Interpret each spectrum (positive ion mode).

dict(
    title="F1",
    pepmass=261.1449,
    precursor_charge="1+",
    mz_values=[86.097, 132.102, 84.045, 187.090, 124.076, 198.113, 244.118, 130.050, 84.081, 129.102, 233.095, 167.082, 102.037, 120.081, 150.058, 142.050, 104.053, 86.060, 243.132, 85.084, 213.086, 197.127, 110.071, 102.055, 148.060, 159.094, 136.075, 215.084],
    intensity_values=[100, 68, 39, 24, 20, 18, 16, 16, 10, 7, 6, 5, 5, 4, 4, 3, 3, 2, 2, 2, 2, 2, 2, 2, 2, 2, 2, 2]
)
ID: Formula C11H20N2O5, ion [M+H]+. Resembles gamma-Glutamylleucine (CC(C)CC(N=C(O)CCC(N)C(=O)O)C(=O)O) but not peak for peak; possibly an isomer. RT = 2.7 min.
Annotated peaks: 244.118 = C11H18NO5+ (loss of NH3); 198.113 = C10H16NO3+ (loss of CH5NO2); 142.050 = C6H8NO3+ (loss of C5H13NO2); 132.102 = C6H14NO2+ (loss of C5H7NO3); 130.050 = C5H8NO3+ (loss of C6H13NO2); 102.055 = C4H8NO2+ (loss of C7H13NO3); 86.097 = C5H12N+ (loss of C6H9NO5); 86.060 = C4H8NO+ (loss of C7H13NO4); 84.045 = C4H6NO+ (loss of C7H15NO4)

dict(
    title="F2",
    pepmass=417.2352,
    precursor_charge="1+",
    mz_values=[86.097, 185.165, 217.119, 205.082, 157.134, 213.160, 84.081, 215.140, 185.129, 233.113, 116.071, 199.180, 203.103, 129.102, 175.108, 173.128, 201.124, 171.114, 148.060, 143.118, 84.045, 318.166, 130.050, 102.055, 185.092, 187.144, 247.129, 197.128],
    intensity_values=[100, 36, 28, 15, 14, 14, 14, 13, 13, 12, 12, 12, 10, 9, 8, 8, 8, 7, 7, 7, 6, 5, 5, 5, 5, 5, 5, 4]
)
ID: C18H33N4O7+; most likely C18H32N4O7 as [M+H]+. No structure assigned. Confidence 0.96. RT = 2.7 min.
Annotated peaks: 318.166 = C13H24N3O6+ (loss of C5H9NO); 247.129 = C10H19N2O5+ (loss of C8H14N2O2); 233.113 = C9H17N2O5+ (loss of C9H16N2O2); 217.119 = C9H17N2O4+; 215.140 = C10H19N2O3+; 213.160 = C11H21N2O2+; 205.082 = C7H13N2O5+; 203.103 = C8H15N2O4+; 201.124 = C9H17N2O3+; 199.180 = C11H23N2O+; 187.144 = C9H19N2O2+; 185.165 = C10H21N2O+; 185.129 = C9H17N2O2+; 185.092 = C8H13N2O3+; 175.108 = C7H15N2O3+; 173.128 = C8H17N2O2+; 171.114 = C8H15N2O2+; 157.134 = C8H17N2O+; 148.060 = C5H10NO4+; 143.118 = C7H15N2O+; 130.050 = C5H8NO3+; 129.102 = C6H13N2O+; 116.071 = C5H10NO2+; 102.055 = C4H8NO2+; 86.097 = C5H12N+; 84.081 = C5H10N+; 84.045 = C4H6NO+

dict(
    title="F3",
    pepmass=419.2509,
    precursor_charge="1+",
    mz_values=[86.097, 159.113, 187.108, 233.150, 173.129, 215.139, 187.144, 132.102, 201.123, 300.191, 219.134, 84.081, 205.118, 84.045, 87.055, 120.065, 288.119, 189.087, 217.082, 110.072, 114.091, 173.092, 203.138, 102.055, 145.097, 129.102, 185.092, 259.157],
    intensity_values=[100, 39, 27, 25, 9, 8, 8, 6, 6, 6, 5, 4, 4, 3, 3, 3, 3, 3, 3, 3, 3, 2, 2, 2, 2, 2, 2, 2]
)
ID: C18H35N4O7+; most likely C18H34N4O7 as [M+H]+. No structure assigned. Confidence 0.96. RT = 2.7 min.
Annotated peaks: 300.191 = C14H26N3O4+ (loss of C4H9NO3); 233.150 = C10H21N2O4+ (loss of C8H14N2O3); 219.134 = C9H19N2O4+; 215.139 = C10H19N2O3+; 201.123 = C9H17N2O3+; 187.144 = C9H19N2O2+; 187.108 = C8H15N2O3+; 173.129 = C8H17N2O2+; 159.113 = C7H15N2O2+; 132.102 = C6H14NO2+; 86.097 = C5H12N+; 84.081 = C5H10N+

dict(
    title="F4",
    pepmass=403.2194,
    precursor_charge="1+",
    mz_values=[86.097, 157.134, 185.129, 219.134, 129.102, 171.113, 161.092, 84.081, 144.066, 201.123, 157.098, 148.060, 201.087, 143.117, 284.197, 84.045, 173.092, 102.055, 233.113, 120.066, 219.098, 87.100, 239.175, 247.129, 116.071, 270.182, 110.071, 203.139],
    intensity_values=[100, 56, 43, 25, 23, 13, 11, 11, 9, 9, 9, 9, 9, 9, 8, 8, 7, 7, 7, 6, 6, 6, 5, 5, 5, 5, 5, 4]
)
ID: C17H31N4O7+; most likely C17H30N4O7 as [M+H]+. No structure assigned. Confidence 0.76. RT = 2.8 min.
Annotated peaks: 284.197 = C14H26N3O3+ (loss of C3H5NO4); 247.129 = C10H19N2O5+ (loss of C7H12N2O2); 239.175 = C13H23N2O2+ (loss of C4H8N2O5); 233.113 = C9H17N2O5+ (loss of C8H14N2O2); 219.134 = C9H19N2O4+ (loss of C8H12N2O3); 219.098 = C8H15N2O5+ (loss of C9H16N2O2); 201.123 = C9H17N2O3+; 201.087 = C8H13N2O4+; 185.129 = C9H17N2O2+; 173.092 = C7H13N2O3+; 171.113 = C8H15N2O2+; 161.092 = C6H13N2O3+; 157.134 = C8H17N2O+; 157.098 = C7H13N2O2+; 148.060 = C5H10NO4+; 144.066 = C6H10NO3+; 143.117 = C7H15N2O+; 129.102 = C6H13N2O+; 120.066 = C4H10NO3+; 116.071 = C5H10NO2+; 110.071 = C5H8N3+; 102.055 = C4H8NO2+; 86.097 = C5H12N+; 84.081 = C5H10N+; 84.045 = C4H6NO+

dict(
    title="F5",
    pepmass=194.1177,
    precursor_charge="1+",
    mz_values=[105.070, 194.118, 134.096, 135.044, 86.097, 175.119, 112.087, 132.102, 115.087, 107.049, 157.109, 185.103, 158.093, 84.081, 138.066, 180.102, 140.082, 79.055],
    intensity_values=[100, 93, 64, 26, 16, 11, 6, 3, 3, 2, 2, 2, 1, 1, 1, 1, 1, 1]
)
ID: C11H16NO2+; most likely C11H15NO2 as [M+H]+. No structure assigned. Confidence 0.98. RT = 2.8 min.
Annotated peaks: 194.118 = precursor; 135.044 = C8H7O2+ (loss of C3H9N); 134.096 = C9H12N+ (loss of C2H4O2); 105.070 = C8H9+ (loss of C3H7NO2); 86.097 = C5H12N+ (loss of C6H4O2)
Candidates for C11H15NO2 [M+H]+, with the chance of each: 3-(2-phenylethylamino)propanoic acid, O=C(O)CCNCCc1ccccc1, p=0.34; other, p=0.66

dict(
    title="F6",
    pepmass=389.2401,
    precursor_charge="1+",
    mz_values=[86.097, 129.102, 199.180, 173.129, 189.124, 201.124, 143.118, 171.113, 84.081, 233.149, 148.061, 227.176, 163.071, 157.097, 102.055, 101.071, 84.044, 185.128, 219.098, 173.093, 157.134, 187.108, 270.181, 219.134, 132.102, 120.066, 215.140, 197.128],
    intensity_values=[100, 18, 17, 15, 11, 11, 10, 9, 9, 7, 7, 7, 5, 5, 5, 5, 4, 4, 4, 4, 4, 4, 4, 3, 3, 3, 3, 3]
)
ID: C17H33N4O6+; most likely C17H32N4O6 as [M+H]+. No structure assigned. Confidence 0.90. RT = 2.8 min.
Annotated peaks: 233.149 = C10H21N2O4+ (loss of C7H12N2O2); 227.176 = C12H23N2O2+ (loss of C5H10N2O4); 219.098 = C8H15N2O5+ (loss of C9H18N2O); 201.124 = C9H17N2O3+ (loss of C8H16N2O3); 199.180 = C11H23N2O+ (loss of C6H10N2O5); 189.124 = C8H17N2O3+; 185.128 = C9H17N2O2+; 173.129 = C8H17N2O2+; 173.093 = C7H13N2O3+; 171.113 = C8H15N2O2+; 163.071 = C5H11N2O4+; 157.097 = C7H13N2O2+; 148.061 = C5H10NO4+; 143.118 = C7H15N2O+; 129.102 = C6H13N2O+; 102.055 = C4H8NO2+; 101.071 = C4H9N2O+; 86.097 = C5H12N+; 84.081 = C5H10N+; 84.044 = C4H6NO+

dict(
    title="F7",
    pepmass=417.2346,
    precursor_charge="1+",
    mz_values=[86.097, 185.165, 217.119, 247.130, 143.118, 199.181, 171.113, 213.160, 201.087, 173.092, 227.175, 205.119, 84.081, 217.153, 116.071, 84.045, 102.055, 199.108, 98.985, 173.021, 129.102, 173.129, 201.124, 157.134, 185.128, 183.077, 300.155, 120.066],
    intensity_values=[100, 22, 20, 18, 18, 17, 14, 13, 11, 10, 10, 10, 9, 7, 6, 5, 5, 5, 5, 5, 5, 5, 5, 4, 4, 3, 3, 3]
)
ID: C18H33N4O7+; most likely C18H32N4O7 as [M+H]+. No structure assigned. Class: Polypeptides. Confidence 0.92. RT = 2.8 min.
Annotated peaks: 247.130 = C10H19N2O5+ (loss of C8H14N2O2); 227.175 = C12H23N2O2+ (loss of C6H10N2O5); 217.119 = C9H17N2O4+; 213.160 = C11H21N2O2+; 205.119 = C8H17N2O4+; 201.124 = C9H17N2O3+; 201.087 = C8H13N2O4+; 199.181 = C11H23N2O+; 199.108 = C9H15N2O3+; 185.165 = C10H21N2O+; 185.128 = C9H17N2O2+; 173.129 = C8H17N2O2+; 173.092 = C7H13N2O3+; 171.113 = C8H15N2O2+; 157.134 = C8H17N2O+; 143.118 = C7H15N2O+; 129.102 = C6H13N2O+; 116.071 = C5H10NO2+; 102.055 = C4H8NO2+; 86.097 = C5H12N+; 84.081 = C5H10N+; 84.045 = C4H6NO+

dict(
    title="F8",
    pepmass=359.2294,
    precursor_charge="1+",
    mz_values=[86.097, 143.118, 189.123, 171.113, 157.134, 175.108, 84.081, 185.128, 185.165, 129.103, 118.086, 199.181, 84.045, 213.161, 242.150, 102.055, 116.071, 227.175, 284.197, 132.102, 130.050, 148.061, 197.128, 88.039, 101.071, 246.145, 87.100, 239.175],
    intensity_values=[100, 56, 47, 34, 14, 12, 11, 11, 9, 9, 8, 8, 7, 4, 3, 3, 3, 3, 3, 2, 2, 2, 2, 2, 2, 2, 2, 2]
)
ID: C16H31N4O5+; most likely C16H30N4O5 as [M+H]+. No structure assigned. Confidence 0.94. RT = 2.9 min.
Annotated peaks: 199.181 = C11H23N2O+ (loss of C5H8N2O4); 189.123 = C8H17N2O3+ (loss of C8H14N2O2); 185.165 = C10H21N2O+ (loss of C6H10N2O4); 185.128 = C9H17N2O2+ (loss of C7H14N2O3); 175.108 = C7H15N2O3+ (loss of C9H16N2O2); 171.113 = C8H15N2O2+ (loss of C8H16N2O3); 157.134 = C8H17N2O+; 143.118 = C7H15N2O+; 129.103 = C6H13N2O+; 118.086 = C5H12NO2+; 86.097 = C5H12N+; 84.081 = C5H10N+; 84.045 = C4H6NO+

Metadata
Source given for the study: Coral
Mass spectrometer: Q Exactive
Study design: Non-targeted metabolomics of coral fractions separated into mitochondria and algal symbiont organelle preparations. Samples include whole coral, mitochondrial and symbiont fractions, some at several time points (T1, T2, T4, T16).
Dataset: Coral Organelles
